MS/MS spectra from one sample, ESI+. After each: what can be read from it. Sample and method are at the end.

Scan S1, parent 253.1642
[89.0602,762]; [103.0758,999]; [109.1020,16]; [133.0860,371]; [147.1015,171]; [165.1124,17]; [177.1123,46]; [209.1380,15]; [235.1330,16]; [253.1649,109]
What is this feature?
Composition C11H25O6+; not identified further. Observed at 3.2 min.
Peaks: 253.1649: precursor; 177.1123: C8H17O4+ loss of C3H8O2; 147.1015: C7H15O3+; 133.0860: C6H13O3+; 103.0758: C5H11O2+; 89.0602: C4H9O2+

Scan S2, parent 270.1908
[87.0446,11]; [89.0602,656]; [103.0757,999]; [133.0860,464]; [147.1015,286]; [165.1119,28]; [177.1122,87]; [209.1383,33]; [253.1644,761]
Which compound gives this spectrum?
[M+NH4]+ of C11H24O6: 2,5,8,11,14-Pentaoxahexadecan-16-ol, COCCOCCOCCOCCOCCO. Observed at 3.2 min.
Peaks: 253.1644: C11H25O6+ loss of NH3; 177.1122: C8H17O4+ loss of C3H11NO2; 147.1015: C7H15O3+; 133.0860: C6H13O3+; 103.0757: C5H11O2+; 89.0602: C4H9O2+
Candidates for C11H24O6 [M+NH4]+, with the chance of each: 0.95 2,5,8,11,14-Pentaoxahexadecan-16-ol, COCCOCCOCCOCCOCCO; 0.05 other

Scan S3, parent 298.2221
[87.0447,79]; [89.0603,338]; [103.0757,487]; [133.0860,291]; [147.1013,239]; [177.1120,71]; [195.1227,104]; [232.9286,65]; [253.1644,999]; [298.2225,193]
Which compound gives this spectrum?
C13H32NO6+; most likely C13H28O6 as [M+NH4]+. No structure assigned. Observed at 3.2 min.
Peaks: 298.2225: precursor; 253.1644: C11H25O6+ loss of C2H7N; 195.1227: C8H19O5+; 147.1013: C7H15O3+; 133.0860: C6H13O3+; 103.0757: C5H11O2+; 89.0603: C4H9O2+; 87.0447: C4H7O2+

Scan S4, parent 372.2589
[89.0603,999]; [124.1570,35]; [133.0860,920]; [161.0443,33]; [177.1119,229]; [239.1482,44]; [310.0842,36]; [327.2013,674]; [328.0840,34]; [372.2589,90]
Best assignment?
C16H38NO8+; most likely C16H34O8 as [M+NH4]+. No structure assigned. Observed at 3.3 min.
Peaks: 372.2589: precursor; 177.1119: C8H17O4+; 133.0860: C6H13O3+; 89.0603: C4H9O2+
Candidates for C16H34O8 [M+NH4]+, with the chance of each: 0.20 CCOCCOCCOCCOCCOCCOCCOCCO; 0.80 other

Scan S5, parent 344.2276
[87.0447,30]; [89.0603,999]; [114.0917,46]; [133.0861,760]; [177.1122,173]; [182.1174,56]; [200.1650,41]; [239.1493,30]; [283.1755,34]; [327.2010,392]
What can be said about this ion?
[M+NH4]+ of C14H30O8: heptaethylene glycol, OCCOCCOCCOCCOCCOCCOCCO. Observed at 3.3 min.
Peaks: 200.1650: C11H22NO2+; 182.1174: C10H16NO2+; 177.1122: C8H17O4+; 133.0861: C6H13O3+; 89.0603: C4H9O2+
Candidates for C14H30O8 [M+NH4]+, with the chance of each: 0.95 heptaethylene glycol, OCCOCCOCCOCCOCCOCCOCCO; 0.05 other

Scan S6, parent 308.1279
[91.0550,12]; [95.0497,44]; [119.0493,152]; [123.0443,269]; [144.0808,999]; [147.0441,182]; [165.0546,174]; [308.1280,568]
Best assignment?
C19H18NO3+; most likely C19H17NO3 as [M+H]+. No structure assigned. Observed at 3.5 min.
Peaks: 308.1280: precursor; 165.0546: C9H9O3+; 147.0441: C9H7O2+; 144.0808: C10H10N+; 123.0443: C7H7O2+; 119.0493: C8H7O+; 95.0497: C6H7O+

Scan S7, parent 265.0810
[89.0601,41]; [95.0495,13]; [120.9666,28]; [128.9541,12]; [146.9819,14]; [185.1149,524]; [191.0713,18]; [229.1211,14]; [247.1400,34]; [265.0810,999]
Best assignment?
C8H19NaO6P+; most likely C8H19O6P as [M+Na]+. No structure assigned. Observed at 3.5 min.
Peaks: 265.0810: precursor; 185.1149: C8H18NaO3+ loss of HPO3; 89.0601: C4H9O2+
Candidates for C8H19O6P [M+Na]+, with the chance of each: 0.37 2-(2-butoxyethoxy)ethyl dihydrogen phosphate, CCCCOCCOCCOP(=O)(O)O; 0.63 other

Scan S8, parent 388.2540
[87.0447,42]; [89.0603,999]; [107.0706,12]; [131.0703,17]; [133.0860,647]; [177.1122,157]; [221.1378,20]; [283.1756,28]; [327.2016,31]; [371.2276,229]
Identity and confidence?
[M+NH4]+ of C16H34O9: Octaethylene glycol, OCCOCCOCCOCCOCCOCCOCCOCCO, or an isomer much like it. Observed at 3.5 min.
Peaks: 371.2276: C16H35O9+ loss of NH3; 177.1122: C8H17O4+; 133.0860: C6H13O3+; 89.0603: C4H9O2+; 87.0447: C4H7O2+
Candidates for C16H34O9 [M+NH4]+, with the chance of each: 0.46 Octaethylene glycol, OCCOCCOCCOCCOCCOCCOCCOCCO; 0.54 other

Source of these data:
Source given for the study: environmental samples
Mass spectrometer: Q Exactive
Preparation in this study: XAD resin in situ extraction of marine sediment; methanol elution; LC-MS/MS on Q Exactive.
This injection: extract: XAD resin in situ extraction; material: marine sediment
Project: LC-MS/MS of XAD in situ extraction of marine sediment
Repository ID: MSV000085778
